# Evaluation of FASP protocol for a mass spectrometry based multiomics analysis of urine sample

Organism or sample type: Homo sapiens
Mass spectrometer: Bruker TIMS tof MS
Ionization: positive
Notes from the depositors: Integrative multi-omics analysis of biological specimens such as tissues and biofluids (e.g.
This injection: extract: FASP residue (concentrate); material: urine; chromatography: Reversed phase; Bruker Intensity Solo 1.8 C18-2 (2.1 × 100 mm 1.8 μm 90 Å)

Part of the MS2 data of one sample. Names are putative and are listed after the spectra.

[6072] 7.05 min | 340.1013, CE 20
#1 mz[164.0697]=100 = C9H10NO2+
#2 mz[162.0530]=8
#3 mz[159.0282]=6 = C6H7O5+
#4 mz[149.0462]=8
#5 mz[141.0173]=10 = C6H5O4+
#6 mz[136.0747]=14 = C8H10NO+
#7 mz[113.0218]=5
#8 mz[73.0292]=5
#9 mz[57.0332]=10 = C3H5O+
#10 mz[43.0182]=7 = C2H3O+
[6073] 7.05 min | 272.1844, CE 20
#1 mz[272.1838]=52 = C14H26NO4+ (precursor)
#2 mz[213.1118]=32 = C11H17O4+
#3 mz[86.0317]=10
#4 mz[85.0277]=100 = C4H5O2+
#5 mz[83.0861]=9 = C6H11+
#6 mz[60.0805]=47 = C3H10N+
#7 mz[59.0697]=8
#8 mz[58.0657]=7 = C3H8N+
#9 mz[57.0329]=20 = C3H5O+
#10 mz[55.0542]=44 = C4H7+
[6080] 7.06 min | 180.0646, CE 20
#1 mz[106.0360]=15
#2 mz[105.0326]=74 = C7H5O+
#3 mz[77.0386]=15 = C6H5+
#4 mz[55.0172]=5 = C3H3O+
#5 mz[54.0415]=4
#6 mz[53.0385]=100 = C4H5+
#7 mz[51.0226]=5 = C4H3+
[6081] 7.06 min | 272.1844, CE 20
#1 mz[272.1858]=59 = C14H26NO4+ (precursor)
#2 mz[213.1127]=29
#3 mz[144.1020]=8 = C7H14NO2+
#4 mz[85.0279]=100 = C4H5O2+
#5 mz[83.0857]=7 = C6H11+
#6 mz[60.0808]=50 = C3H10N+
#7 mz[58.0658]=6 = C3H8N+
#8 mz[57.0344]=19
#9 mz[55.0540]=41 = C4H7+
#10 mz[41.0392]=7 = C3H5+
[6089] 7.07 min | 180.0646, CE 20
#1 mz[106.0368]=6
#2 mz[105.0333]=66 = C7H5O+
#3 mz[77.0384]=11 = C6H5+
#4 mz[55.0175]=4 = C3H3O+
#5 mz[54.0420]=4
#6 mz[53.0384]=100 = C4H5+
#7 mz[51.0225]=4 = C4H3+
[6090] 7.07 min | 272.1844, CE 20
#1 mz[272.1842]=100 = C14H26NO4+ (precursor)
#2 mz[227.0646]=7
#3 mz[214.1166]=17
#4 mz[213.1111]=53 = C11H17O4+
#5 mz[113.0606]=7
#6 mz[111.0797]=10 = C7H11O+
#7 mz[86.0307]=11
#8 mz[85.0282]=89 = C4H5O2+
#9 mz[83.0860]=12 = C6H11+
#10 mz[60.0806]=68 = C3H10N+
[6106] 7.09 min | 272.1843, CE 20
#1 mz[272.1842]=61 = C14H26NO4+ (precursor)
#2 mz[214.1143]=3
#3 mz[213.1104]=40 = C11H17O4+
#4 mz[111.0796]=3
#5 mz[86.0315]=6
#6 mz[85.0277]=100 = C4H5O2+
#7 mz[83.0853]=7 = C6H11+
#8 mz[60.0806]=63 = C3H10N+
#9 mz[55.0546]=4
[6107] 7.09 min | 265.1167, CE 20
#1 mz[147.0770]=9
#2 mz[137.0787]=5
#3 mz[136.0759]=12 = C8H10NO+ (*NC(=O)Cc1ccccc1)
#4 mz[131.0526]=5
#5 mz[130.0490]=100 = C5H8NO3+ (*C(CCC(N)=O)C(=O)O)
#6 mz[91.0536]=30 = C7H7+ benzyl/tropylium
#7 mz[84.0442]=47 = C4H6NO+
#8 mz[57.0334]=4
#9 mz[56.0489]=9 = C3H6N+
#10 mz[41.0395]=6
[6109] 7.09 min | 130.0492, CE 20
#1 mz[127.0473]=18
#2 mz[91.0529]=14
#3 mz[84.0443]=100 = C4H6NO+
#4 mz[57.0463]=12
#5 mz[56.0494]=58 = C3H6N+
#6 mz[51.0225]=30 = C4H3+
#7 mz[50.0160]=12
#8 mz[44.0612]=20
#9 mz[42.0338]=24 = C2H4N+
#10 mz[41.0384]=32 = C3H5+
[6112] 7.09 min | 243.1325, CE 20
#1 mz[130.0495]=56 = C5H8NO3+
#2 mz[114.0908]=11 = C6H12NO+
#3 mz[86.0960]=12 = C5H12N+
#4 mz[84.0446]=39 = C4H6NO+
#5 mz[83.0586]=9
#6 mz[69.0701]=51 = C5H9+
#7 mz[56.0494]=41 = C3H6N+
#8 mz[55.0178]=14 = C3H3O+
#9 mz[43.0553]=8
#10 mz[41.0385]=100 = C3H5+
[6115] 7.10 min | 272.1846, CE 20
#1 mz[272.1851]=45 = C14H26NO4+ (precursor)
#2 mz[214.1143]=4
#3 mz[213.1115]=31 = C11H17O4+
#4 mz[111.0797]=4 = C7H11O+
#5 mz[86.0314]=6
#6 mz[85.0281]=100 = C4H5O2+
#7 mz[83.0852]=8 = C6H11+
#8 mz[60.0806]=49 = C3H10N+
#9 mz[55.0542]=4
[6116] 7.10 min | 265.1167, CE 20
#1 mz[147.0751]=7 = C5H11N2O3+
#2 mz[136.0753]=10 = C8H10NO+
#3 mz[131.0532]=9
#4 mz[130.0491]=100 = C5H8NO3+
#5 mz[129.0653]=7 = C5H9N2O2+
#6 mz[91.0533]=43 = C7H7+
#7 mz[84.0443]=55 = C4H6NO+
#8 mz[57.0342]=6
#9 mz[56.0498]=12 = C3H6N+
#10 mz[41.0389]=12

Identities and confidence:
6072 (340.1013): C15H18NO8+; most likely C15H17NO8 as [M+H]+. No structure assigned. Class: Organooxygen compounds.
6073 (272.1844): acylcarnitine; CAR 7:1; C14H25NO4; [M+H]+.
6080 (180.0646): Ion formula C9H10NO3+; adduct and structure open. Class: Benzene and substituted derivatives.
6081 (272.1844): Level 3: CAR 7:1 | C14H25NO4 | [M+H]+.
6089 (180.0646): Ion formula C9H10NO3+; adduct and structure open. Class: Benzene and substituted derivatives.
6090 (272.1844): Level 3: CAR 7:1 | C14H25NO4 | [M+H]+.
6106 (272.1843): CAR 7:1, C14H25NO4, [M+H]+; acylcarnitine by its class-specific fragments.
6107 (265.1167): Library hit: Phenylacetylglutamine; C13H16N2O4; [M+H]+; NC(=O)CCC(NC(=O)Cc1ccccc1)C(=O)O. Belongs to Organic acids and derivatives / Carboxylic acids and derivatives.
6109 (130.0492): C5H8NO3+; most likely C5H7NO3 as [M+H]+. No structure assigned.
Structure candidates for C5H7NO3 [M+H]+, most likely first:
  Pyroglutamic acid, O=C1CCC(C(=O)O)N1, p=0.08
  4-hydroxy-2,3-dihydro-1H-pyrrole-2-carboxylic acid, O=C(O)C1CC(O)=CN1, p=0.08
  3,6-dihydro-2H-oxazine-6-carboxylic acid, O=C(O)C1C=CCNO1, p=0.06
  6-oxa-1-azabicyclo[3.1.0]hexane-2-carboxylic acid, O=C(O)C1CCC2ON21, p=0.04
  2-amino-3-oxopent-4-enoic acid, C=CC(=O)C(N)C(=O)O, p=0.03
  none of these, p=0.71
6112 (243.1325): C11H19N2O4+; most likely C11H18N2O4 as [M+H]+. No structure assigned. Class: Carboxylic acids and derivatives.
6115 (272.1846): Fragments are those of a acylcarnitine. Mass fits CAR 7:1, C14H25NO4, as [M+H]+.
6116 (265.1167): C13H16N2O4, [M+H]+: Phenylacetylglutamine or an isomer (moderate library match). NC(=O)CCC(NC(=O)Cc1ccccc1)C(=O)O
